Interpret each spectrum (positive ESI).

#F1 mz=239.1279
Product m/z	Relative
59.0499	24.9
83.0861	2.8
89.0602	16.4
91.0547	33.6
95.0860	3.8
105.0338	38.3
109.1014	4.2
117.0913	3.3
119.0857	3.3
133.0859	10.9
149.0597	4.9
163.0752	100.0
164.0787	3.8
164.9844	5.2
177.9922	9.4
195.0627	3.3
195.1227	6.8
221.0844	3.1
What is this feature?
Likely formula C13H18O4 ([M+H]+, ion C13H19O4+). Estimated probability 1.00. It comes off at 6.8 min.
Assigned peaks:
59.0499 C3H7O+
89.0602 C4H9O2+
91.0547 C7H7+
105.0338 C7H5O+
109.1014 C8H13+
133.0859 C6H13O3+
149.0597 C9H9O2+ (C4H10O2 lost)
163.0752 C10H11O2+ (C3H8O2 lost)

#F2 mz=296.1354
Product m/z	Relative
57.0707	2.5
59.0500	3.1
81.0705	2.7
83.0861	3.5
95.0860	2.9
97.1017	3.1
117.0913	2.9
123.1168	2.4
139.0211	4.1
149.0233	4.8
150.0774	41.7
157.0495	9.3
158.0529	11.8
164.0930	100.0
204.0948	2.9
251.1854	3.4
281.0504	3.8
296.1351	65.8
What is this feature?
Likely formula C12H17N5O4 ([M+H]+, ion C12H18N5O4+). Estimated probability 0.97. It comes off at 6.6 min.
Candidates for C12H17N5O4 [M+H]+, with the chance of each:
N6,N6-Dimethyladenosine, CN(C)c1ncnc2c1ncn2C1OC(CO)C(O)C1O (30%)
n6-ethyladenosine, CCNc1ncnc2c1ncn2C1OC(CO)C(O)C1O (3%)
something else (67%)
Assigned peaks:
149.0233 C8H5O3+
150.0774 C6H8N5+
157.0495 C7H9O4+
164.0930 C7H10N5+
296.1351 C12H18N5O4+ (precursor)

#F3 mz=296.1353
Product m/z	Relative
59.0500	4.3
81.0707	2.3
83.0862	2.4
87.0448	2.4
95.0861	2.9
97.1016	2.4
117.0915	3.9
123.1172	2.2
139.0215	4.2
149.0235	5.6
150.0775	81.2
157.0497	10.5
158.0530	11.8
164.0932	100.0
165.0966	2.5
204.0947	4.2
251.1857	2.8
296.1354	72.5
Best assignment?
Likely formula C12H17N5O4 ([M+H]+, ion C12H18N5O4+). Class: Purine nucleosides. Estimated probability 0.95. It comes off at 8.1 min.
Candidates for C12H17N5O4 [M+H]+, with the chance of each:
N6,N6-Dimethyladenosine, CN(C)c1ncnc2c1ncn2C1OC(CO)C(O)C1O (30%)
n6-ethyladenosine, CCNc1ncnc2c1ncn2C1OC(CO)C(O)C1O (3%)
something else (67%)
Assigned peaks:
59.0500 C3H7O+
149.0235 C8H5O3+
150.0775 C6H8N5+
157.0497 C7H9O4+
164.0932 C7H10N5+
296.1354 C12H18N5O4+ (precursor)

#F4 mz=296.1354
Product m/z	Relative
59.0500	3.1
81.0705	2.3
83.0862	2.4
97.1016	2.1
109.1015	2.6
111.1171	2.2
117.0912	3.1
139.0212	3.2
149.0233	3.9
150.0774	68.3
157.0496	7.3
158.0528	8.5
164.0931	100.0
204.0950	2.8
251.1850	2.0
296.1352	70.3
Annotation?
Likely formula C12H17N5O4 ([M+H]+, ion C12H18N5O4+). Estimated probability 0.96. It comes off at 7.6 min.
Candidates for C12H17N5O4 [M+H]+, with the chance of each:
N6,N6-Dimethyladenosine, CN(C)c1ncnc2c1ncn2C1OC(CO)C(O)C1O (30%)
n6-ethyladenosine, CCNc1ncnc2c1ncn2C1OC(CO)C(O)C1O (3%)
something else (67%)
Assigned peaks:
150.0774 C6H8N5+
157.0496 C7H9O4+
164.0931 C7H10N5+
296.1352 C12H18N5O4+ (precursor)

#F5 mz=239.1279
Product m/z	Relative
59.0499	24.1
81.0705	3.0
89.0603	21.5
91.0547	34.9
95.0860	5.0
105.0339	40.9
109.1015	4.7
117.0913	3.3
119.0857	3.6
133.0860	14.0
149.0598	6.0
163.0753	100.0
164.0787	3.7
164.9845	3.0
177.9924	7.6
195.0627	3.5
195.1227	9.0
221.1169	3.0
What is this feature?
Likely formula C13H18O4 ([M+H]+, ion C13H19O4+). Estimated probability 1.00. It comes off at 5.6 min.
Assigned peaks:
59.0499 C3H7O+
89.0603 C4H9O2+
91.0547 C7H7+
95.0860 C7H11+
105.0339 C7H5O+
109.1015 C8H13+
133.0860 C6H13O3+
149.0598 C9H9O2+ (C4H10O2 lost)
163.0753 C10H11O2+ (C3H8O2 lost)

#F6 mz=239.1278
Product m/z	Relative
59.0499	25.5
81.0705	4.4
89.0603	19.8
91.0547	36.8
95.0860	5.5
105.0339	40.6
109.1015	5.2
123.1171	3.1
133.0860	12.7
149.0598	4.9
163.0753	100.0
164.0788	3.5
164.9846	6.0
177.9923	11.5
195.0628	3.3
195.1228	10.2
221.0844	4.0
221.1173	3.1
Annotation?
Likely formula C13H18O4 ([M+H]+, ion C13H19O4+). Class: Benzene and substituted derivatives. Estimated probability 1.00. It comes off at 6.5 min.
Assigned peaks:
59.0499 C3H7O+
81.0705 C6H9+
89.0603 C4H9O2+
91.0547 C7H7+
95.0860 C7H11+
105.0339 C7H5O+
109.1015 C8H13+
133.0860 C6H13O3+
149.0598 C9H9O2+ (C4H10O2 lost)
163.0753 C10H11O2+ (C3H8O2 lost)

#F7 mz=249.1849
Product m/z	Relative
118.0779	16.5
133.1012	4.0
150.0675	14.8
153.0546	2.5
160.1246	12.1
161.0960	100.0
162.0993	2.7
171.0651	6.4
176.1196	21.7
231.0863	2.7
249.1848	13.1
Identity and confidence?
Composition C16H25O2+; not identified further. Estimated probability 0.98. It comes off at 6.1 min.
Assigned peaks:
118.0779 C9H10+•
133.1012 C10H13+
150.0675 C9H10O2+•
160.1246 C12H16+•
161.0960 C11H13O+ (C5H12O lost)
176.1196 C12H16O+•
249.1848 C16H25O2+ (precursor)

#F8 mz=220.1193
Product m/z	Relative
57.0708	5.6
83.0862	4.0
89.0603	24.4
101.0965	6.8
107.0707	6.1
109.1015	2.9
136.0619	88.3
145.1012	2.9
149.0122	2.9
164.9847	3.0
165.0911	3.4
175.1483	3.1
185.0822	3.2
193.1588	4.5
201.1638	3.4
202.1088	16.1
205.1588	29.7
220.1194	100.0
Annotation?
Zeatin, CC(=CCNc1nc[nH]c2ncnc1-2)CO or a close isomer (C10H13N5O, [M+H]+). Estimated probability 0.97. It comes off at 8.1 min.
Candidates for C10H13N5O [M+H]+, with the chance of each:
Zeatin, CC(=CCNc1nc[nH]c2ncnc1-2)CO (31%)
something else (69%)
Assigned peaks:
57.0708 C4H9+
83.0862 C6H11+
136.0619 C5H6N5+ (C5H8O lost)
202.1088 C10H12N5+ (H2O lost)
220.1194 C10H14N5O+ (precursor)

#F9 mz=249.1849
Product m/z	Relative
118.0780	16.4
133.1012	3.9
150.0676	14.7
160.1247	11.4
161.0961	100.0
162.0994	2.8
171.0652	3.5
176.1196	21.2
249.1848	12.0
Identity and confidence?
Composition C16H25O2+; not identified further. Estimated probability 0.98. It comes off at 5.3 min.
Assigned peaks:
118.0780 C9H10+•
150.0676 C9H10O2+•
160.1247 C12H16+•
161.0961 C11H13O+ (C5H12O lost)
176.1196 C12H16O+•
249.1848 C16H25O2+ (precursor)

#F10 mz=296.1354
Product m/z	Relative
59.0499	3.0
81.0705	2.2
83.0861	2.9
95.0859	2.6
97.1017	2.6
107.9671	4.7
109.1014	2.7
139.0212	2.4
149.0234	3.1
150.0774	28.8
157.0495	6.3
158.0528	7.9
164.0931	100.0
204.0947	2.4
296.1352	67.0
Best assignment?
Likely formula C12H17N5O4 ([M+H]+, ion C12H18N5O4+). Estimated probability 0.97. It comes off at 5.3 min.
Candidates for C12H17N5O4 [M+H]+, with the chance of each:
N6,N6-Dimethyladenosine, CN(C)c1ncnc2c1ncn2C1OC(CO)C(O)C1O (30%)
n6-ethyladenosine, CCNc1ncnc2c1ncn2C1OC(CO)C(O)C1O (3%)
something else (67%)
Assigned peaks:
150.0774 C6H8N5+
157.0495 C7H9O4+
164.0931 C7H10N5+
296.1352 C12H18N5O4+ (precursor)

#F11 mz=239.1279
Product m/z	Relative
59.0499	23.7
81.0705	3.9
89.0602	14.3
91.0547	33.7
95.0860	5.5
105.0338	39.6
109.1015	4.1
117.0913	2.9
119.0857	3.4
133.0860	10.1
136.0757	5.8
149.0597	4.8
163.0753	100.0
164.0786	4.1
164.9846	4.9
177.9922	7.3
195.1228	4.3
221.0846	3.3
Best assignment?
Likely formula C13H18O4 ([M+H]+, ion C13H19O4+). Estimated probability 1.00. It comes off at 7.6 min.
Assigned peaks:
59.0499 C3H7O+
89.0602 C4H9O2+
91.0547 C7H7+
95.0860 C7H11+
105.0338 C7H5O+
109.1015 C8H13+
133.0860 C6H13O3+
149.0597 C9H9O2+ (C4H10O2 lost)
163.0753 C10H11O2+ (C3H8O2 lost)

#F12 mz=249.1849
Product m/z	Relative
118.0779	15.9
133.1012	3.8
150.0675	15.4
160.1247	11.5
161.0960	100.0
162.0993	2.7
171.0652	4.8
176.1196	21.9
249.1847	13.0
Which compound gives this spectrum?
Composition C16H25O2+; not identified further. Estimated probability 0.98. It comes off at 5.5 min.
Assigned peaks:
118.0779 C9H10+•
150.0675 C9H10O2+•
160.1247 C12H16+•
161.0960 C11H13O+ (C5H12O lost)
176.1196 C12H16O+•
249.1847 C16H25O2+ (precursor)

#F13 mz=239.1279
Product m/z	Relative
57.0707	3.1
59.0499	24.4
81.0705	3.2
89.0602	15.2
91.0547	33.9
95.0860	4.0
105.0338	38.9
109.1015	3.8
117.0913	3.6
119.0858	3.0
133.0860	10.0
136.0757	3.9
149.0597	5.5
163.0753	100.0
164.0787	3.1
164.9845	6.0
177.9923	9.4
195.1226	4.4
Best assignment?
Likely formula C13H18O4 ([M+H]+, ion C13H19O4+). Class: Benzene and substituted derivatives. Estimated probability 1.00. It comes off at 7.9 min.
Assigned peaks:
59.0499 C3H7O+
89.0602 C4H9O2+
91.0547 C7H7+
95.0860 C7H11+
105.0338 C7H5O+
133.0860 C6H13O3+
149.0597 C9H9O2+ (C4H10O2 lost)
163.0753 C10H11O2+ (C3H8O2 lost)

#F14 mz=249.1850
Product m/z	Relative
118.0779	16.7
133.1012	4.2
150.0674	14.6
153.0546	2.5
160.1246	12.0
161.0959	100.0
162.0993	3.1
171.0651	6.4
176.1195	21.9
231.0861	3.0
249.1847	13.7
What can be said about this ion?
Composition C16H25O2+; not identified further. Estimated probability 0.98. It comes off at 6.8 min.
Assigned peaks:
118.0779 C9H10+•
133.1012 C10H13+
150.0674 C9H10O2+•
160.1246 C12H16+•
161.0959 C11H13O+ (C5H12O lost)
176.1195 C12H16O+•
249.1847 C16H25O2+ (precursor)

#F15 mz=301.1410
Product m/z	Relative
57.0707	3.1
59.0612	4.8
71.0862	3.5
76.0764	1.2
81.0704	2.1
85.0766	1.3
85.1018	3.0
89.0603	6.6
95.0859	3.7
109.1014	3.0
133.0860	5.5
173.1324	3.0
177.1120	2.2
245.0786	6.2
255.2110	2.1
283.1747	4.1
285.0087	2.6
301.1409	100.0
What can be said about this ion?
Likely formula C16H22O4 ([M+Na]+, ion C16H22NaO4+). Estimated probability 0.93. It comes off at 7.5 min.
Assigned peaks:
57.0707 C4H9+
71.0862 C5H11+
81.0704 C6H9+
85.1018 C6H13+
95.0859 C7H11+
109.1014 C8H13+
173.1324 C13H17+
245.0786 C12H14NaO4+ (C4H8 lost)
301.1409 C16H22NaO4+ (precursor)

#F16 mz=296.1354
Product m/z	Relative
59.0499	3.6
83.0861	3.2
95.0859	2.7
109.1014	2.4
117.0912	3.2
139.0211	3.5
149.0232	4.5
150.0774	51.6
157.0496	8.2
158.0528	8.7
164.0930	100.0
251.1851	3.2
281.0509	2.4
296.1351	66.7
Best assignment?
Likely formula C12H17N5O4 ([M+H]+, ion C12H18N5O4+). Estimated probability 0.97. It comes off at 7.3 min.
Candidates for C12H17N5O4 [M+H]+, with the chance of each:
N6,N6-Dimethyladenosine, CN(C)c1ncnc2c1ncn2C1OC(CO)C(O)C1O (30%)
n6-ethyladenosine, CCNc1ncnc2c1ncn2C1OC(CO)C(O)C1O (3%)
something else (67%)
Assigned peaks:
149.0232 C8H5O3+
150.0774 C6H8N5+
157.0496 C7H9O4+
164.0930 C7H10N5+
296.1351 C12H18N5O4+ (precursor)

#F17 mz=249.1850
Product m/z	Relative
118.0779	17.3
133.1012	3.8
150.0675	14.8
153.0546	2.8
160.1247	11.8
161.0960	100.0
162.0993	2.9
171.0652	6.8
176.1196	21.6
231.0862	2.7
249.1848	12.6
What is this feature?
Composition C16H25O2+; not identified further. Estimated probability 0.98. It comes off at 7.1 min.
Assigned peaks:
118.0779 C9H10+•
150.0675 C9H10O2+•
160.1247 C12H16+•
161.0960 C11H13O+ (C5H12O lost)
176.1196 C12H16O+•
249.1848 C16H25O2+ (precursor)

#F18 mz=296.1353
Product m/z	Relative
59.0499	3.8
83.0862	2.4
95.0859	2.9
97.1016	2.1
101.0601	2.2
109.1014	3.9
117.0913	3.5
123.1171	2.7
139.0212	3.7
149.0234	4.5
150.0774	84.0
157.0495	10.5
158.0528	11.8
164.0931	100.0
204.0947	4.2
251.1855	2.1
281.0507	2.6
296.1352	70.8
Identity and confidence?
Likely formula C12H17N5O4 ([M+H]+, ion C12H18N5O4+). Estimated probability 0.96. It comes off at 7.9 min.
Candidates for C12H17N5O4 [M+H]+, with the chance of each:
N6,N6-Dimethyladenosine, CN(C)c1ncnc2c1ncn2C1OC(CO)C(O)C1O (30%)
n6-ethyladenosine, CCNc1ncnc2c1ncn2C1OC(CO)C(O)C1O (3%)
something else (67%)
Assigned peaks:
149.0234 C8H5O3+
150.0774 C6H8N5+
157.0495 C7H9O4+
164.0931 C7H10N5+
296.1352 C12H18N5O4+ (precursor)

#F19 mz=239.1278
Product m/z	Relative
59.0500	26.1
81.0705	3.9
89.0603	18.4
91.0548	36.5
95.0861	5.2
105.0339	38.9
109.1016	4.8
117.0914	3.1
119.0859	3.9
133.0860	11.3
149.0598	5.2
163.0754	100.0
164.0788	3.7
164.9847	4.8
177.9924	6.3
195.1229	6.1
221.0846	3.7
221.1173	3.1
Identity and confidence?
Likely formula C13H18O4 ([M+H]+, ion C13H19O4+). Estimated probability 1.00. It comes off at 7.1 min.
Assigned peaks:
59.0500 C3H7O+
89.0603 C4H9O2+
91.0548 C7H7+
95.0861 C7H11+
105.0339 C7H5O+
109.1016 C8H13+
133.0860 C6H13O3+
149.0598 C9H9O2+ (C4H10O2 lost)
163.0754 C10H11O2+ (C3H8O2 lost)

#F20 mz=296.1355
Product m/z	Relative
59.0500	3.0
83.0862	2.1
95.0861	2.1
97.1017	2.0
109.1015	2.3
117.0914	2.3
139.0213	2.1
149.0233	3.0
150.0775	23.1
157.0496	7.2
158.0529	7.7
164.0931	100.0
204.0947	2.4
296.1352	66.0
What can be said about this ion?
Likely formula C12H17N5O4 ([M+H]+, ion C12H18N5O4+). Estimated probability 0.97. It comes off at 5.8 min.
Candidates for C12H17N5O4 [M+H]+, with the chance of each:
N6,N6-Dimethyladenosine, CN(C)c1ncnc2c1ncn2C1OC(CO)C(O)C1O (30%)
n6-ethyladenosine, CCNc1ncnc2c1ncn2C1OC(CO)C(O)C1O (3%)
something else (67%)
Assigned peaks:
150.0775 C6H8N5+
157.0496 C7H9O4+
164.0931 C7H10N5+
296.1352 C12H18N5O4+ (precursor)

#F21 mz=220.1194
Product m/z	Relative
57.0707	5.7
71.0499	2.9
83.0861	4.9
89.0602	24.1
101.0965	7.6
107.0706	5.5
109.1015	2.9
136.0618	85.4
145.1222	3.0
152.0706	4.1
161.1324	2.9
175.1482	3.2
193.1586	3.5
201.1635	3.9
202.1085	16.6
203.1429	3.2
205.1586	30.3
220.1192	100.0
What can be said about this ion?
Zeatin, CC(=CCNc1nc[nH]c2ncnc1-2)CO or a close isomer (C10H13N5O, [M+H]+). Class: Imidazopyrimidines. Estimated probability 0.97. It comes off at 7.6 min.
Candidates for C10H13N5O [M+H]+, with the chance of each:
Zeatin, CC(=CCNc1nc[nH]c2ncnc1-2)CO (31%)
something else (69%)
Assigned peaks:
57.0707 C4H9+
83.0861 C6H11+
136.0618 C5H6N5+ (C5H8O lost)
202.1085 C10H12N5+ (H2O lost)
220.1192 C10H14N5O+ (precursor)

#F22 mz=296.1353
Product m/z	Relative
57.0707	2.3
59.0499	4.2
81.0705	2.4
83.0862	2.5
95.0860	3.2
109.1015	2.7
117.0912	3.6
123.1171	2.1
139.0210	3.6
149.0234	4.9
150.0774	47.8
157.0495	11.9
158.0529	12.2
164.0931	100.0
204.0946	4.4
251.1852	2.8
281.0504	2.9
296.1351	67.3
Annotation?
Likely formula C12H17N5O4 ([M+H]+, ion C12H18N5O4+). Estimated probability 0.97. It comes off at 7.1 min.
Candidates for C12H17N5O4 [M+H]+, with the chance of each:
N6,N6-Dimethyladenosine, CN(C)c1ncnc2c1ncn2C1OC(CO)C(O)C1O (30%)
n6-ethyladenosine, CCNc1ncnc2c1ncn2C1OC(CO)C(O)C1O (3%)
something else (67%)
Assigned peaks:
59.0499 C3H7O+
149.0234 C8H5O3+
150.0774 C6H8N5+
157.0495 C7H9O4+
164.0931 C7H10N5+
296.1351 C12H18N5O4+ (precursor)

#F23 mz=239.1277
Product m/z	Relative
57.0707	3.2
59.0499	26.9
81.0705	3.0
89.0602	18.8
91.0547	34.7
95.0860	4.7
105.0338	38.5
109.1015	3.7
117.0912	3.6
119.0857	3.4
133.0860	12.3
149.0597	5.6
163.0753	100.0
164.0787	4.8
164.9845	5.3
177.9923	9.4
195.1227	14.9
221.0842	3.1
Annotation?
Likely formula C13H18O4 ([M+H]+, ion C13H19O4+). Estimated probability 1.00. It comes off at 6.2 min.
Assigned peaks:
59.0499 C3H7O+
89.0602 C4H9O2+
91.0547 C7H7+
95.0860 C7H11+
105.0338 C7H5O+
133.0860 C6H13O3+
149.0597 C9H9O2+ (C4H10O2 lost)
163.0753 C10H11O2+ (C3H8O2 lost)

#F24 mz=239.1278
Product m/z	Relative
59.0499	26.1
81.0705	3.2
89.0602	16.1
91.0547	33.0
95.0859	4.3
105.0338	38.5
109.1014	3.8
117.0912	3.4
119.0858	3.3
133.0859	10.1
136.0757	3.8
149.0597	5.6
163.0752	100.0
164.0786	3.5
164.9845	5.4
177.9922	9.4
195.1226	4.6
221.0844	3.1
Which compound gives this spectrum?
Likely formula C13H18O4 ([M+H]+, ion C13H19O4+). Estimated probability 1.00. It comes off at 7.4 min.
Assigned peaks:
59.0499 C3H7O+
89.0602 C4H9O2+
91.0547 C7H7+
95.0859 C7H11+
105.0338 C7H5O+
133.0859 C6H13O3+
149.0597 C9H9O2+ (C4H10O2 lost)
163.0752 C10H11O2+ (C3H8O2 lost)

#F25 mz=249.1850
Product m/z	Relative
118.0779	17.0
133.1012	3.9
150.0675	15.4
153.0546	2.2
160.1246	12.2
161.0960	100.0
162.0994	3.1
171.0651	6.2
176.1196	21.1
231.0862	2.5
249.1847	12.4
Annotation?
Composition C16H25O2+; not identified further. Estimated probability 0.98. It comes off at 6.3 min.
Assigned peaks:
118.0779 C9H10+•
150.0675 C9H10O2+•
160.1246 C12H16+•
161.0960 C11H13O+ (C5H12O lost)
176.1196 C12H16O+•
249.1847 C16H25O2+ (precursor)

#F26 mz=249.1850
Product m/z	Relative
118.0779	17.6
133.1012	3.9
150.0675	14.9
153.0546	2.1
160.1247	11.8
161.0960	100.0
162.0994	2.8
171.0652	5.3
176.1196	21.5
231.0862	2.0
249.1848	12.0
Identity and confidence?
Composition C16H25O2+; not identified further. Estimated probability 0.98. It comes off at 5.8 min.
Assigned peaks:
118.0779 C9H10+•
150.0675 C9H10O2+•
160.1247 C12H16+•
161.0960 C11H13O+ (C5H12O lost)
176.1196 C12H16O+•
249.1848 C16H25O2+ (precursor)

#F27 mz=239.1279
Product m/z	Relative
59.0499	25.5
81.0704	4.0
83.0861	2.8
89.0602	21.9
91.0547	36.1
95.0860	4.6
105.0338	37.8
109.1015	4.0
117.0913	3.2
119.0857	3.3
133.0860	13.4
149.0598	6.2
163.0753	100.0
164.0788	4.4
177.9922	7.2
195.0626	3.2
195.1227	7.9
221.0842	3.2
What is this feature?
Likely formula C13H18O4 ([M+H]+, ion C13H19O4+). Estimated probability 1.00. It comes off at 5.4 min.
Assigned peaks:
59.0499 C3H7O+
89.0602 C4H9O2+
91.0547 C7H7+
95.0860 C7H11+
105.0338 C7H5O+
133.0860 C6H13O3+
149.0598 C9H9O2+ (C4H10O2 lost)
163.0753 C10H11O2+ (C3H8O2 lost)

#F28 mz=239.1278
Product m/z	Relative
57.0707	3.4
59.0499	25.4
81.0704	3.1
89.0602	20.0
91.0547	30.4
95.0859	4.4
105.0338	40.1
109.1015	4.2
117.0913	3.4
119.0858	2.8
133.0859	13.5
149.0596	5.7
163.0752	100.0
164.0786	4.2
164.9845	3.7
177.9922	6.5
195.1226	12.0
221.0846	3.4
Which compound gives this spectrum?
Likely formula C13H18O4 ([M+H]+, ion C13H19O4+). Estimated probability 1.00. It comes off at 5.9 min.
Assigned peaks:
59.0499 C3H7O+
89.0602 C4H9O2+
91.0547 C7H7+
95.0859 C7H11+
105.0338 C7H5O+
109.1015 C8H13+
133.0859 C6H13O3+
149.0596 C9H9O2+ (C4H10O2 lost)
163.0752 C10H11O2+ (C3H8O2 lost)

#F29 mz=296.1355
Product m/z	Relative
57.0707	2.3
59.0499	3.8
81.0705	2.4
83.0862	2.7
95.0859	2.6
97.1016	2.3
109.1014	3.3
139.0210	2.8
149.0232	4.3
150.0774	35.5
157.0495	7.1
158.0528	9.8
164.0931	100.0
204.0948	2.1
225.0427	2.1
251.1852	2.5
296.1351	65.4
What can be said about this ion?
Likely formula C12H17N5O4 ([M+H]+, ion C12H18N5O4+). Estimated probability 0.97. It comes off at 6.3 min.
Candidates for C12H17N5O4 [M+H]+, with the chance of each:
N6,N6-Dimethyladenosine, CN(C)c1ncnc2c1ncn2C1OC(CO)C(O)C1O (30%)
n6-ethyladenosine, CCNc1ncnc2c1ncn2C1OC(CO)C(O)C1O (3%)
something else (67%)
Assigned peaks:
149.0232 C8H5O3+
150.0774 C6H8N5+
157.0495 C7H9O4+
164.0931 C7H10N5+
296.1351 C12H18N5O4+ (precursor)

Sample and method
Organism: Aspergillus nidulans
Mass spectrometer: Q Exactive
Preparation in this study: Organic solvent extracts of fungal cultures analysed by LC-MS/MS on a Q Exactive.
Sample metadata: genotype: wild type; strain: FGSC A4; extract: organic solvent extract
Dataset: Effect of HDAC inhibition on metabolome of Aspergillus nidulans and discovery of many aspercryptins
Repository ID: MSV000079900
